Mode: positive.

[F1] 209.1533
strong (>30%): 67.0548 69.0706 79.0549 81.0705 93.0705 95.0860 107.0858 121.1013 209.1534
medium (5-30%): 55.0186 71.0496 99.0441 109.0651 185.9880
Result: Composition C13H21O2+; not identified further. RT 6.9 min.
Assigned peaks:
209.1534 C13H21O2+ precursor
121.1013 C9H13+ (C4H8O2 lost)
109.0651 C7H9O+
107.0858 C8H11+
99.0441 C5H7O2+
95.0860 C7H11+
93.0705 C7H9+
81.0705 C6H9+
79.0549 C6H7+
71.0496 C4H7O+
69.0706 C5H9+
67.0548 C5H7+
55.0186 C3H3O+

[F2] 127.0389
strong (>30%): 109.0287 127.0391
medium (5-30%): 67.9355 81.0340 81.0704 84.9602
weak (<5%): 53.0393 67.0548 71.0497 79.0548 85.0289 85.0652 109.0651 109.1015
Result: Composition C6H7O3+; not identified further. RT 7.3 min.
Assigned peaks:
127.0391 C6H7O3+ precursor
109.0287 C6H5O2+ (H2O lost)
85.0289 C4H5O2+ (C2H2O lost)
81.0340 C5H5O+ (CH2O2 lost)
71.0497 C4H7O+ (C2O2 lost)
53.0393 C4H5+ (C2H2O3 lost)

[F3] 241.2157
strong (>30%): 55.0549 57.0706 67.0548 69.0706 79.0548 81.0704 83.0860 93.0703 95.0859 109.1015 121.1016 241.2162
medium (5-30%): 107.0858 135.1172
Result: C15H29O2+; most likely C15H28O2 as [M+H]+. No structure assigned. Likely class: Fatty Acyls. RT 6.7 min.
Assigned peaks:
241.2162 C15H29O2+ precursor
121.1016 C9H13+
109.1015 C8H13+
107.0858 C8H11+
95.0859 C7H11+
93.0703 C7H9+
83.0860 C6H11+
81.0704 C6H9+
79.0548 C6H7+
69.0706 C5H9+
67.0548 C5H7+
57.0706 C4H9+
55.0549 C4H7+

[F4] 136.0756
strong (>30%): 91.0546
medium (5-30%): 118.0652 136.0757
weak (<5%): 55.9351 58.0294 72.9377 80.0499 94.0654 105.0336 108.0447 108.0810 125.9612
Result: Composition C8H10NO+; not identified further. Likely class: Benzene and substituted derivatives. RT 7.0 min.
Assigned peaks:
136.0757 C8H10NO+ precursor
118.0652 C8H8N+ (H2O lost)
91.0546 C7H7+ (CH3NO lost)

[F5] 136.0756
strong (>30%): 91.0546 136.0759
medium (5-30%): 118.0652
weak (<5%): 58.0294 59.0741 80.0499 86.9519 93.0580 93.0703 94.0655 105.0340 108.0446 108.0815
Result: Composition C8H10NO+; not identified further. Likely class: Benzene and substituted derivatives. RT 6.6 min.
Assigned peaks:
136.0759 C8H10NO+ precursor
118.0652 C8H8N+ (H2O lost)
105.0340 C7H5O+ (CH5N lost)
91.0546 C7H7+ (CH3NO lost)

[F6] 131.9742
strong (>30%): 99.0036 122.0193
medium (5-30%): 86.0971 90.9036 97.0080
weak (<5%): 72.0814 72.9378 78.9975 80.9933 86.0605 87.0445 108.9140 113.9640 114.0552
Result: Unassigned. RT 7.1 min.

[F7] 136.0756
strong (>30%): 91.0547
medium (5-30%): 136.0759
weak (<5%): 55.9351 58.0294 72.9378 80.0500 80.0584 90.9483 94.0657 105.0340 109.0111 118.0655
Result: Composition C8H10NO+; not identified further. Likely class: Benzene and substituted derivatives. RT 7.2 min.
Assigned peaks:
136.0759 C8H10NO+ precursor
91.0547 C7H7+ (CH3NO lost)

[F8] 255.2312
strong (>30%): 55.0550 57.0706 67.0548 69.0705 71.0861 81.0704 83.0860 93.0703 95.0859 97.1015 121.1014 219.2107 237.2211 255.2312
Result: Composition C16H31O2+; not identified further. Likely class: Fatty Acyls. RT 7.3 min.
Assigned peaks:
255.2312 C16H31O2+ precursor
237.2211 C16H29O+ (H2O lost)
219.2107 C16H27+ (2 H2O lost)
121.1014 C9H13+
97.1015 C7H13+
95.0859 C7H11+
93.0703 C7H9+
83.0860 C6H11+
81.0704 C6H9+
71.0861 C5H11+
69.0705 C5H9+
67.0548 C5H7+
57.0706 C4H9+
55.0550 C4H7+

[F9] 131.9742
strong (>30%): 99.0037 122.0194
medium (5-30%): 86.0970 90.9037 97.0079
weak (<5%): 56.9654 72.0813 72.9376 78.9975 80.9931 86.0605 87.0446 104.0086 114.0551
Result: Unassigned. RT 6.9 min.

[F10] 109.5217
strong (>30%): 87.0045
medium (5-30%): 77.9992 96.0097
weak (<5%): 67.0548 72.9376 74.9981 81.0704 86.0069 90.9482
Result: No confident match or formula. RT 6.6 min.

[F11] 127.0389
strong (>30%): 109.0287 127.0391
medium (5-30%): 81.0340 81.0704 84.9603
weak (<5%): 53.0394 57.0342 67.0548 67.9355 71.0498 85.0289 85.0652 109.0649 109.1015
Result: Composition C6H7O3+; not identified further. RT 6.7 min.
Assigned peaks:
127.0391 C6H7O3+ precursor
109.0287 C6H5O2+ (H2O lost)
85.0289 C4H5O2+ (C2H2O lost)
81.0340 C5H5O+ (CH2O2 lost)
71.0498 C4H7O+ (C2O2 lost)
57.0342 C3H5O+ (C3H2O2 lost)
53.0394 C4H5+ (C2H2O3 lost)

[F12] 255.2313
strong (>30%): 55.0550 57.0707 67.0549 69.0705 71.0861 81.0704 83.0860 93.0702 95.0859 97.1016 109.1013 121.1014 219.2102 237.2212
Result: Composition C16H31O2+; not identified further. Likely class: Fatty Acyls. RT 6.9 min.
Assigned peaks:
237.2212 C16H29O+ (H2O lost)
121.1014 C9H13+
109.1013 C8H13+
97.1016 C7H13+
95.0859 C7H11+
93.0702 C7H9+
83.0860 C6H11+
81.0704 C6H9+
71.0861 C5H11+
69.0705 C5H9+
67.0549 C5H7+
57.0707 C4H9+
55.0550 C4H7+

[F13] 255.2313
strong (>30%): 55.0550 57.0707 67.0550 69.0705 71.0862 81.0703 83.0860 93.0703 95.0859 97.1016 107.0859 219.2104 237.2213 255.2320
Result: Composition C16H31O2+; not identified further. Likely class: Fatty Acyls. RT 7.5 min.
Assigned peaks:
255.2320 C16H31O2+ precursor
237.2213 C16H29O+ (H2O lost)
107.0859 C8H11+
97.1016 C7H13+
95.0859 C7H11+
93.0703 C7H9+
83.0860 C6H11+
81.0703 C6H9+
71.0862 C5H11+
69.0705 C5H9+
67.0550 C5H7+
57.0707 C4H9+
55.0550 C4H7+

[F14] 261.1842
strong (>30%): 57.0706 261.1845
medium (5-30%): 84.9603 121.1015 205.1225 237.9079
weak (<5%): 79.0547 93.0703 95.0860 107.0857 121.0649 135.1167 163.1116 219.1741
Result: Composition C17H25O2+; not identified further. RT 6.6 min.
Assigned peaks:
261.1845 C17H25O2+ precursor
219.1741 C15H23O+ (C2H2O lost)
205.1225 C13H17O2+ (C4H8 lost)
163.1116 C11H15O+ (C6H10O lost)
135.1167 C10H15+
121.1015 C9H13+
121.0649 C8H9O+
107.0857 C8H11+
95.0860 C7H11+
93.0703 C7H9+
79.0547 C6H7+
57.0706 C4H9+

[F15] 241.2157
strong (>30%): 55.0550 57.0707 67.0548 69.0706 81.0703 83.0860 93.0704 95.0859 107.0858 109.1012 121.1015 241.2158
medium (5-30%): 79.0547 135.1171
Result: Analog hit: FA 14:1 | [M+H]+ | delta +14.0157 | +CH2. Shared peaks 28, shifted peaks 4. That gives C15H28O2 ([M+H]+). Suggests one more CH2 (methylated form or homolog). Treat the relationship as a lead only. RT 7.3 min.
Assigned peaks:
241.2158 C15H29O2+ precursor
121.1015 C9H13+
109.1012 C8H13+
107.0858 C8H11+
95.0859 C7H11+
93.0704 C7H9+
83.0860 C6H11+
81.0703 C6H9+
79.0547 C6H7+
69.0706 C5H9+
67.0548 C5H7+
57.0707 C4H9+
55.0550 C4H7+

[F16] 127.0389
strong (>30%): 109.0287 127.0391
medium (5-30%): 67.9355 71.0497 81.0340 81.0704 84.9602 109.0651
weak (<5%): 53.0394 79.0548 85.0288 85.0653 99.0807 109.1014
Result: Composition C6H7O3+; not identified further. RT 6.9 min.
Assigned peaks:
127.0391 C6H7O3+ precursor
109.0287 C6H5O2+ (H2O lost)
85.0288 C4H5O2+ (C2H2O lost)
81.0340 C5H5O+ (CH2O2 lost)
71.0497 C4H7O+ (C2O2 lost)
53.0394 C4H5+ (C2H2O3 lost)

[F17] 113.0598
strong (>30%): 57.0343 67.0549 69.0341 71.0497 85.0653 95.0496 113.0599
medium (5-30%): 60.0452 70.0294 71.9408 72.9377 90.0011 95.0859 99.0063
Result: Composition C6H9O2+; not identified further. RT 7.3 min.
Assigned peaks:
113.0599 C6H9O2+ precursor
95.0496 C6H7O+ (H2O lost)
85.0653 C5H9O+ (CO lost)
71.0497 C4H7O+ (C2H2O lost)
69.0341 C4H5O+ (C2H4O lost)
67.0549 C5H7+ (CH2O2 lost)
57.0343 C3H5O+ (C3H4O lost)

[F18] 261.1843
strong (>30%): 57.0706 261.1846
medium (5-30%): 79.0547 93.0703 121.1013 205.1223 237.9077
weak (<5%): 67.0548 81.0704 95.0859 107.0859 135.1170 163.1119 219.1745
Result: Composition C17H25O2+; not identified further. RT 7.1 min.
Assigned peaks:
261.1846 C17H25O2+ precursor
219.1745 C15H23O+ (C2H2O lost)
205.1223 C13H17O2+ (C4H8 lost)
163.1119 C11H15O+ (C6H10O lost)
135.1170 C10H15+
121.1013 C9H13+
107.0859 C8H11+
95.0859 C7H11+
93.0703 C7H9+
81.0704 C6H9+
79.0547 C6H7+
67.0548 C5H7+
57.0706 C4H9+

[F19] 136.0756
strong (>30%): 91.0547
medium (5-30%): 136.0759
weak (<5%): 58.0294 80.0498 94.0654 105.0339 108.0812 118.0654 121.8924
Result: Composition C8H10NO+; not identified further. Likely class: Benzene and substituted derivatives. RT 6.4 min.
Assigned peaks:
136.0759 C8H10NO+ precursor
118.0654 C8H8N+ (H2O lost)
105.0339 C7H5O+ (CH5N lost)
91.0547 C7H7+ (CH3NO lost)

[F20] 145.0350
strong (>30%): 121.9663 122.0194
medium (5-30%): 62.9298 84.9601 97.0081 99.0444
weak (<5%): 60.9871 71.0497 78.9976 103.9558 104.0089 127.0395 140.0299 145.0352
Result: No annotation. RT 6.7 min.

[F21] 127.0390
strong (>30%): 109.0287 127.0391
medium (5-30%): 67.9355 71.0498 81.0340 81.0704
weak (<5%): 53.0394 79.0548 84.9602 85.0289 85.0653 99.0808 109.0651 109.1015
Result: Composition C6H7O3+; not identified further. RT 7.1 min.
Assigned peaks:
127.0391 C6H7O3+ precursor
109.0287 C6H5O2+ (H2O lost)
85.0289 C4H5O2+ (C2H2O lost)
81.0340 C5H5O+ (CH2O2 lost)
71.0498 C4H7O+ (C2O2 lost)
53.0394 C4H5+ (C2H2O3 lost)

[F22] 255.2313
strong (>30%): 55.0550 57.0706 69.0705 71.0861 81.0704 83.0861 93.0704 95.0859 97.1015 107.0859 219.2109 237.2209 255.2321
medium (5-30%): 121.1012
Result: Composition C16H31O2+; not identified further. Likely class: Fatty Acyls. RT 7.1 min.
Assigned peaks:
255.2321 C16H31O2+ precursor
219.2109 C16H27+ (2 H2O lost)
121.1012 C9H13+
107.0859 C8H11+
97.1015 C7H13+
95.0859 C7H11+
93.0704 C7H9+
83.0861 C6H11+
81.0704 C6H9+
71.0861 C5H11+
69.0705 C5H9+
57.0706 C4H9+
55.0550 C4H7+

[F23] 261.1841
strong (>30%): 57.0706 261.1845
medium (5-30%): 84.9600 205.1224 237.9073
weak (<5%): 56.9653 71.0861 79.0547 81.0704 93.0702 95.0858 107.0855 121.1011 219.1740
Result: Composition C17H25O2+; not identified further. RT 6.4 min.
Assigned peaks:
261.1845 C17H25O2+ precursor
219.1740 C15H23O+ (C2H2O lost)
205.1224 C13H17O2+ (C4H8 lost)
121.1011 C9H13+
107.0855 C8H11+
95.0858 C7H11+
93.0702 C7H9+
81.0704 C6H9+
79.0547 C6H7+
71.0861 C5H11+
57.0706 C4H9+

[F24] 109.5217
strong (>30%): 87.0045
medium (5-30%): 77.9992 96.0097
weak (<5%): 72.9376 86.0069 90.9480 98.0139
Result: No annotation. RT 6.4 min.

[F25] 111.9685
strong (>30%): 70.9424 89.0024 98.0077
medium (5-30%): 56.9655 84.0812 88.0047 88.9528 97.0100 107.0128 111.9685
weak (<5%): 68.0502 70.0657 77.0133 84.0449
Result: Not annotated. RT 6.9 min.

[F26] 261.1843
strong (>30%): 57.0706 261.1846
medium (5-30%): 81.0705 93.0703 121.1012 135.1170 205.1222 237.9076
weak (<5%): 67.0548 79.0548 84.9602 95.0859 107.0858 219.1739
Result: Composition C17H25O2+; not identified further. RT 7.3 min.
Assigned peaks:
261.1846 C17H25O2+ precursor
205.1222 C13H17O2+ (C4H8 lost)
135.1170 C10H15+
121.1012 C9H13+
107.0858 C8H11+
95.0859 C7H11+
93.0703 C7H9+
81.0705 C6H9+
79.0548 C6H7+
67.0548 C5H7+
57.0706 C4H9+

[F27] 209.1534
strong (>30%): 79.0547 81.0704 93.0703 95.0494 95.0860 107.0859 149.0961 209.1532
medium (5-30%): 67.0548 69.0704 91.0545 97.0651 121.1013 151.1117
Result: Composition C13H21O2+; not identified further. RT 7.4 min.
Assigned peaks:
209.1532 C13H21O2+ precursor
151.1117 C10H15O+ (C3H6O lost)
149.0961 C10H13O+ (C3H8O lost)
121.1013 C9H13+ (C4H8O2 lost)
107.0859 C8H11+
97.0651 C6H9O+
95.0860 C7H11+
95.0494 C6H7O+
93.0703 C7H9+
91.0545 C7H7+
81.0704 C6H9+
79.0547 C6H7+
69.0704 C5H9+
67.0548 C5H7+

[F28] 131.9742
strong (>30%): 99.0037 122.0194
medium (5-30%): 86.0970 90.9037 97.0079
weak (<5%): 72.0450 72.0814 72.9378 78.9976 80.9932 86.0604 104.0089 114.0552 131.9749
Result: Not annotated. RT 7.3 min.

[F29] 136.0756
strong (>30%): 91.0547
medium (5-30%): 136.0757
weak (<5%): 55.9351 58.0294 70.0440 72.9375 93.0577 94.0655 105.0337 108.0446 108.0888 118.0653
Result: Composition C8H10NO+; not identified further. Likely class: Benzene and substituted derivatives. RT 7.4 min.
Assigned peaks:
136.0757 C8H10NO+ precursor
118.0653 C8H8N+ (H2O lost)
105.0337 C7H5O+ (CH5N lost)
91.0547 C7H7+ (CH3NO lost)

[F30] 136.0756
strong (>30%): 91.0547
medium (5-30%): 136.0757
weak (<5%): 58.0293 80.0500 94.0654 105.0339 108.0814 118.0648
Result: Composition C8H10NO+; not identified further. Likely class: Benzene and substituted derivatives. RT 6.8 min.
Assigned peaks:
136.0757 C8H10NO+ precursor
118.0648 C8H8N+ (H2O lost)
105.0339 C7H5O+ (CH5N lost)
91.0547 C7H7+ (CH3NO lost)

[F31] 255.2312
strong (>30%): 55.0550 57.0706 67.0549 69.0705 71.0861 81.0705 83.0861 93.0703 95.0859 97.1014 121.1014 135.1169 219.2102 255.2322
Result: Composition C16H31O2+; not identified further. Likely class: Fatty Acyls. RT 6.7 min.
Assigned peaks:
255.2322 C16H31O2+ precursor
135.1169 C10H15+
121.1014 C9H13+
97.1014 C7H13+
95.0859 C7H11+
93.0703 C7H9+
83.0861 C6H11+
81.0705 C6H9+
71.0861 C5H11+
69.0705 C5H9+
67.0549 C5H7+
57.0706 C4H9+
55.0550 C4H7+

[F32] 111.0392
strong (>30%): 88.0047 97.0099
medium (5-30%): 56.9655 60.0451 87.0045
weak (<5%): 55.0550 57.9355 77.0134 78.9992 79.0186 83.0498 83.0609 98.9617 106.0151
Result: Unknown. RT 6.6 min.

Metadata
Acquired on: Q Exactive Plus
Sample: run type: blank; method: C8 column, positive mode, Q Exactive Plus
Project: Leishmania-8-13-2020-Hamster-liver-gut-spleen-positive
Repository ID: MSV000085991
